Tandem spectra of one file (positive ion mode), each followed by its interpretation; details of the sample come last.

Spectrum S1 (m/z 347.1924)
60.0451 [17](C2H6NO+)  72.0814 [67](C4H10N+)  74.0606 [24](C3H8NO+)  86.0970 [72](C5H12N+)  101.0713 [26](C4H9N2O+)  105.0663 [16](C3H9N2O2+)  120.0657 [15](C4H10NO3+)  130.0499 [19](C5H8NO3+)  133.0608 [25](C4H9N2O3+)  143.1178 [35](C7H15N2O+)  147.0764 [24](C5H11N2O3+)  159.0764 [33](C6H11N2O3+)  171.1127 [32](C8H15N2O2+)  173.1283 [12](C8H17N2O2+)  177.0870 [23](C6H13N2O4+)  187.1440 [100](C9H19N2O2+)  215.1389 [47](C10H19N2O3+)  216.0979 [22](C8H14N3O4+)  228.1342 [19](C10H18N3O3+)  230.1134 [17](C9H16N3O4+)  329.1818 [22](C14H25N4O5+ (loss of H2O))  347.1921 [21](C14H27N4O6+ precursor)
Result: C14H27N4O6+; most likely C14H26N4O6 as [M+H]+. No structure assigned. Collision energy 30.

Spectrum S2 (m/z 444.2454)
70.0657 [46](C4H8N+)  86.0969 [4](C5H12N+)  130.0498 [8](C5H8NO3+)  147.0762 [28](C5H11N2O3+)  173.1282 [10](C8H17N2O2+)  227.1022 [6](C10H15N2O4+)  244.1287 [100](C10H18N3O4+)  444.2447 [4](C19H34N5O7+ precursor)
Result: C19H34N5O7+; most likely C19H33N5O7 as [M+H]+. No structure assigned. Collision energy 30.

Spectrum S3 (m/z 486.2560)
70.0657 [60](C4H8N+)  84.0449 [17](C4H6NO+)  86.0968 [3]  102.0553 [11](C4H8NO2+)  129.0659 [20](C5H9N2O2+)  147.0763 [6](C5H11N2O3+)  183.1491 [4]  226.1183 [4]  229.1545 [100](C11H21N2O3+)  240.0978 [6](C10H14N3O4+)  241.0820 [3]  258.1086 [11](C10H16N3O5+)  486.2566 [11](C21H36N5O8+ precursor)
Result: Ion formula C21H36N5O8+; adduct and structure open. Collision energy 30.

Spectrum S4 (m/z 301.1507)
70.0658 [100](C4H8N+)  87.0558 [3]  115.0869 [3]  124.0394 [4](C6H6NO2+)  141.1022 [6](C7H13N2O+)  167.0816 [6](C8H11N2O2+)  169.0972 [7](C8H13N2O2+)  170.0447 [6](C7H8NO4+)  184.1079 [3]  187.0713 [9](C7H11N2O4+)  204.0978 [15](C7H14N3O4+ (loss of C5H7NO))  212.1030 [18](C9H14N3O3+ (loss of C3H7NO2))  284.1238 [10](C12H18N3O5+ (loss of NH3))  301.1505 [39](C12H21N4O5+ precursor)
Result: C12H21N4O5+; most likely C12H20N4O5 as [M+H]+. No structure assigned. Class: Peptidomimetics. Collision energy 30.
Ranked candidates for C12H20N4O5 [M+H]+: Pro-Ala-Asn, CC(NC(=O)C1CCCN1)C(=O)NC(CC(N)=O)C(=O)O 50%; something else 50%

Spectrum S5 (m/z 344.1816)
55.0549 [4]  70.0658 [19](C4H8N+)  72.0814 [65](C4H10N+)  84.0450 [4]  102.0554 [13](C4H8NO2+)  116.0708 [100](C5H10NO2+)  201.1233 [33](C9H17N2O3+)  227.1025 [9](C10H15N2O4+)  229.1182 [54](C10H17N2O4+)  344.1817 [7](C15H26N3O6+ precursor)
Result: C15H26N3O6+; most likely C15H25N3O6 as [M+H]+. No structure assigned. Class: Carboxylic acids and derivatives. Collision energy 30.
Ranked candidates for C15H25N3O6 [M+H]+: Val-Glu-Pro, CC(C)C(N)C(=O)NC(CCC(=O)O)C(=O)N1CCCC1C(=O)O 38%; Glu-Val-Pro, CC(C)C(NC(=O)C(N)CCC(=O)O)C(=O)N1CCCC1C(=O)O 11%; something else 51%

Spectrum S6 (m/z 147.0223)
101.0172 [100](C3H5N2S+ (loss of CH2O2))  147.0221 [26](C4H7N2O2S+ precursor)
Result: C4H7N2O2S+; most likely C4H6N2O2S as [M+H]+. No structure assigned. Class: Carboxylic acids and derivatives. Collision energy 30.
Ranked candidates for C4H6N2O2S [M+H]+: 2-Aminothiazoline-4-carboxylic acid, NC1=NC(C(=O)O)CS1 16%; something else 84%

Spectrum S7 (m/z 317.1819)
70.0656 [7](C4H8N+)  72.0813 [34](C4H10N+)  84.0448 [14](C4H6NO+)  86.0968 [6](C5H12N+)  101.0712 [6](C4H9N2O+)  130.0498 [50](C5H8NO3+)  143.1177 [31](C7H15N2O+)  147.0762 [100](C5H11N2O3+)  171.1125 [9](C8H15N2O2+)  246.1441 [4](C10H20N3O4+ (loss of C3H5NO))  317.1818 [7](C13H25N4O5+ precursor)
Result: C13H25N4O5+; most likely C13H24N4O5 as [M+H]+. No structure assigned. Collision energy 30.
Ranked candidates for C13H24N4O5 [M+H]+: Gly-Leu-Gln, CC(C)CC(NC(=O)CN)C(=O)NC(CCC(N)=O)C(=O)O 17%; Gly-Ile-Gln, CCC(C)C(NC(=O)CN)C(=O)NC(CCC(N)=O)C(=O)O 12%; something else 71%

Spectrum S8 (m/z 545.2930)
70.0657 [100](C4H8N+)  74.0606 [3]  84.0448 [4]  86.0969 [16](C5H12N+)  97.0764 [4]  125.0710 [35](C6H9N2O+)  130.0499 [11](C5H8NO3+)  130.0651 [6](C9H8N+)  147.0762 [27](C5H11N2O3+)  159.0915 [25](C10H11N2+)  170.0598 [6](C11H8NO+)  215.1388 [5](C10H19N2O3+)  227.1024 [4](C10H15N2O4+)  244.1288 [66](C10H18N3O4+)  256.1439 [19](C15H18N3O+)  262.1031 [5](C9H16N3O6+)  284.1389 [19](C16H18N3O2+)  285.0866 [4](C15H13N2O4+)  399.1659 [11]  545.2906 [6](C23H41N6O9+ precursor)
Result: C23H41N6O9+; most likely C23H40N6O9 as [M+H]+. No structure assigned. Collision energy 30.

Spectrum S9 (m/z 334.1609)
60.0450 [15](C2H6NO+)  70.0657 [6](C4H8N+)  72.0813 [35](C4H10N+)  86.0969 [37](C5H12N+)  87.0557 [13](C3H7N2O+)  114.0914 [10](C6H12NO+)  115.0501 [5](C4H7N2O2+)  127.0865 [5](C6H11N2O+)  130.0499 [6](C5H8NO3+)  132.1018 [8](C6H14NO2+)  141.1022 [6](C7H13N2O+)  148.0602 [28](C5H10NO4+)  156.1016 [8](C8H14NO2+)  157.0605 [10](C6H9N2O3+)  159.1126 [100](C7H15N2O2+)  173.1283 [8](C8H17N2O2+)  175.0711 [7](C6H11N2O4+)  187.1074 [49](C8H15N2O3+)  201.1230 [62](C9H17N2O3+)  203.0658 [12](C7H11N2O5+)  229.1179 [17](C10H17N2O4+)  334.1603 [10](C13H24N3O7+ precursor)
Result: C13H24N3O7+; most likely C13H23N3O7 as [M+H]+. No structure assigned. Collision energy 30.
Ranked candidates for C13H23N3O7 [M+H]+: Val-Ser-Glu, CC(C)C(N)C(=O)NC(CO)C(=O)NC(CCC(=O)O)C(=O)O 44%; something else 56%

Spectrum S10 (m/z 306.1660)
60.0450 [17](C2H6NO+)  72.0813 [30](C4H10N+)  74.0606 [7](C3H8NO+)  86.0969 [29](C5H12N+)  87.0558 [14](C3H7N2O+)  114.0914 [11](C6H12NO+)  120.0656 [8](C4H10NO3+)  128.1069 [5](C7H14NO+)  159.1126 [100](C7H15N2O2+)  161.0919 [8](C6H13N2O3+)  173.1283 [72](C8H17N2O2+)  187.1075 [39](C8H15N2O3+)  189.0866 [10](C7H13N2O4+)  201.1231 [26](C9H17N2O3+)  205.1180 [5](C8H17N2O4+)  288.1548 [11](C12H22N3O5+ (loss of H2O))  306.1654 [4](C12H24N3O6+ precursor)
Result: C12H24N3O6+; most likely C12H23N3O6 as [M+H]+. No structure assigned. Collision energy 30.

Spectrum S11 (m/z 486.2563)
54.0275 [4]  69.0705 [3]  70.0657 [77](C4H8N+)  84.0449 [11](C4H6NO+)  84.0813 [26](C5H10N+)  86.0969 [82](C5H12N+)  129.0658 [4](C5H9N2O2+)  129.1021 [18](C6H13N2O+)  130.0862 [19](C6H12NO2+)  131.1178 [13](C6H15N2O+)  147.1126 [26](C6H15N2O2+)  151.0865 [4](C8H11N2O+)  225.1234 [3]  226.1186 [5](C10H16N3O3+)  229.1545 [13](C11H21N2O3+)  242.1496 [9](C11H20N3O3+)  244.1288 [6](C10H18N3O4+)  245.1128 [90](C10H17N2O5+)  258.1082 [4](C10H16N3O5+)  260.1963 [14](C12H26N3O3+)  373.1717 [4](C15H25N4O7+)  486.2557 [100](C21H36N5O8+ precursor)
Result: C21H36N5O8+; most likely C21H35N5O8 as [M+H]+. No structure assigned. Collision energy 30.

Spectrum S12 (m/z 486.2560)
54.0276 [3]  70.0657 [67](C4H8N+)  84.0449 [8](C4H6NO+)  84.0813 [25](C5H10N+)  86.0969 [65](C5H12N+)  101.0711 [5](C4H9N2O+)  129.0660 [4](C5H9N2O2+)  129.1023 [20](C6H13N2O+)  130.0863 [20](C6H12NO2+)  131.1180 [10](C6H15N2O+)  147.1127 [23](C6H15N2O2+)  151.0865 [5](C8H11N2O+)  225.1235 [4](C11H17N2O3+)  226.1189 [7](C10H16N3O3+)  229.1542 [14](C11H21N2O3+)  242.1499 [12](C11H20N3O3+)  245.1130 [79](C10H17N2O5+)  258.1092 [6](C10H16N3O5+)  259.0928 [3](C10H15N2O6+)  260.1966 [15](C12H26N3O3+)  373.1719 [7](C15H25N4O7+)  486.2561 [100](C21H36N5O8+ precursor)
Result: C21H36N5O8+; most likely C21H35N5O8 as [M+H]+. No structure assigned. Collision energy 30.

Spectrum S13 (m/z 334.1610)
55.0549 [4]  60.0451 [23](C2H6NO+)  70.0658 [13](C4H8N+)  72.0814 [88](C4H10N+)  84.0449 [25](C4H6NO+)  86.0970 [5](C5H12N+)  88.0399 [6](C3H6NO2+)  102.0554 [24](C4H8NO2+)  106.0502 [100](C3H8NO3+)  138.0913 [14](C8H12NO+)  148.0603 [4]  155.1175 [6](C8H15N2O+)  156.1019 [12](C8H14NO2+)  159.1127 [12](C7H15N2O2+)  183.1128 [82](C9H15N2O2+)  187.1078 [10](C8H15N2O3+)  201.1233 [73](C9H17N2O3+)  211.1078 [21](C10H15N2O3+)  229.1181 [31](C10H17N2O4+)  298.1394 [10](C13H20N3O5+ (loss of 2 H2O))  316.1499 [14](C13H22N3O6+ (loss of H2O))  334.1609 [10](C13H24N3O7+ precursor)
Result: C13H24N3O7+; most likely C13H23N3O7 as [M+H]+. No structure assigned. Class: Polypeptides. Collision energy 30.
Ranked candidates for C13H23N3O7 [M+H]+: Glu-Val-Ser, CC(C)C(NC(=O)C(N)CCC(=O)O)C(=O)NC(CO)C(=O)O 44%; something else 56%

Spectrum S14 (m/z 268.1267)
138.0160 [5](C4H5NNaO3+)  155.0426 [72](C4H8N2NaO3+)  166.0109 [20](C5H5NNaO4+)  234.0734 [2]  251.0998 [15](C10H16N2NaO4+ (loss of NH3))  268.1265 [100](C10H19N3NaO4+ precursor)
Result: C10H19N3NaO4+; most likely C10H19N3O4 as [M+Na]+. No structure assigned. Class: Carboxylic acids and derivatives. Collision energy 30.

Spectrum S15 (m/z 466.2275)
70.0657 [2](C4H8N+)  82.0268 [1](C2H5NNaO+)  128.0318 [1](C3H7NNaO3+)  138.0524 [3](C5H9NNaO2+)  151.0477 [1](C5H8N2NaO2+)  169.0582 [1](C5H10N2NaO3+)  173.1285 [1](C8H17N2O2+)  195.1104 [1](C8H16N2NaO2+)  211.1050 [2](C8H16N2NaO3+)  241.1155 [8](C9H18N2NaO4+)  266.1108 [1](C10H17N3NaO4+)  292.1624 [1](C10H22N5O5+)  308.1577 [2]  320.1568 [2](C11H22N5O6+)  334.1733 [1]  338.1679 [14](C11H24N5O7+)  391.1949 [4](C17H28N4NaO5+ (loss of C2H5NO2))  419.1907 [1](C18H28N4NaO6+ (loss of CH5NO))  421.2051 [13](C18H30N4NaO6+ (loss of CH3NO))  436.2166 [2](C18H31N5NaO6+ (loss of CH2O))  449.2003 [5](C19H30N4NaO7+ (loss of NH3))  466.2267 [100](C19H33N5NaO7+ precursor)
Result: C19H33N5NaO7+; most likely C19H33N5O7 as [M+Na]+. No structure assigned. Collision energy 30.

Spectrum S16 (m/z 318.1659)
69.0705 [8](C5H9+)  70.0657 [6](C4H8N+)  72.0813 [59](C4H10N+)  84.0449 [6](C4H6NO+)  86.0969 [100](C5H12N+)  90.0554 [10](C3H8NO2+)  102.0552 [9](C4H8NO2+)  143.1179 [3]  183.1127 [7](C9H15N2O2+)  201.0869 [20](C8H13N2O4+)  201.1231 [33](C9H17N2O3+)  205.0817 [15](C7H13N2O5+)  219.0972 [5](C8H15N2O5+ (loss of C5H9NO))  229.1180 [51](C10H17N2O4+ (loss of C3H7NO2))  318.1651 [11](C13H24N3O6+ precursor)
Result: C13H24N3O6+; most likely C13H23N3O6 as [M+H]+. No structure assigned. Collision energy 30.

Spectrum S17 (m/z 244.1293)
55.0549 [3]  70.0657 [22](C4H8N+)  72.0813 [100](C4H10N+)  84.0813 [4](C5H10N+)  116.0343 [12](C4H6NO3+)  129.1022 [50](C6H13N2O+)  145.0607 [6](C5H9N2O3+ (loss of C5H9NO))  147.0761 [4]  157.0971 [4](C7H13N2O2+ (loss of C3H5NO2))  173.0555 [22](C6H9N2O4+ (loss of C4H9N))  187.1075 [45](C8H15N2O3+ (loss of C2H3NO))  197.0919 [6](C9H13N2O3+ (loss of CH5NO))  227.1024 [7](C10H15N2O4+ (loss of NH3))  244.1288 [40](C10H18N3O4+ precursor)
Result: Ion formula C10H18N3O4+; adduct and structure open. Collision energy 30.
Ranked candidates for C10H19N3O5 [M+H-H2O]+: Val-Gly-Ser, CC(C)C(N)C(=O)NCC(=O)NC(CO)C(=O)O 19%; Gly-Val-Ser, CC(C)C(NC(=O)CN)C(=O)NC(CO)C(=O)O 5%; something else 76%

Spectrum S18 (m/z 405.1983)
70.0657 [85](C4H8N+)  72.0814 [7](C4H10N+)  86.0970 [11](C5H12N+)  98.0604 [3]  116.0708 [15](C5H10NO2+)  143.0814 [5](C6H11N2O2+)  143.1179 [5](C7H15N2O+)  161.0920 [4]  171.1126 [4](C8H15N2O2+)  199.1078 [4](C9H15N2O3+)  217.1181 [100](C9H17N2O4+)  387.1859 [4]  405.1976 [8](C16H29N4O8+ precursor)
Result: C16H29N4O8+; most likely C16H28N4O8 as [M+H]+. No structure assigned. Class: Polypeptides. Collision energy 30.
Ranked candidates for C16H28N4O8 [M+H]+: CC(O)C(NC(=O)C1CCCN1C(=O)C(NC(=O)C(N)CO)C(C)O)C(=O)O (in silico) 18%; something else 82%

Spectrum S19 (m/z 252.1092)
110.0715 [18](C5H8N3+)  165.0770 [13](C7H9N4O+ (loss of C3H5NO2))  179.0925 [10](C8H11N4O+ (loss of C2H3NO2))  189.0770 [15](C9H9N4O+ (loss of CH5NO2))  190.0609 [30](C9H8N3O2+ (loss of CH6N2O))  193.0719 [10](C8H9N4O2+ (loss of C2H5NO))  207.0875 [23](C9H11N4O2+ (loss of CH3NO))  217.0718 [19](C10H9N4O2+ (loss of H2O + NH3))  218.0558 [8]  224.1137 [4](C9H14N5O2+ (loss of CO))  235.0822 [100](C10H11N4O3+ (loss of NH3))  252.1088 [84](C10H14N5O3+ precursor)
Result: C10H14N5O3+; most likely C10H13N5O3 as [M+H]+. No structure assigned. Class: Carboxylic acids and derivatives. Collision energy 30.
Ranked candidates: NC(=O)CC1NC(=O)C(Cc2cnc[nH]2)NC1=O as [M+H]+ (in silico) 20%; Asparaginyl-Histidine, NC(=O)CC(N)C(=O)NC(Cc1c[nH]cn1)C(=O)O as [M+H-H2O]+ 4%; something else 76%

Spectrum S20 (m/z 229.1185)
69.0705 [7](C5H9+)  72.0814 [8](C4H10N+)  86.0970 [100](C5H12N+)  183.1128 [3]  229.1182 [5](C10H17N2O4+ precursor)
Result: Ion formula C10H17N2O4+; adduct and structure open. Another ion of the same compound would help confirm this. Possibly an in-source product of S16. Collision energy 30.
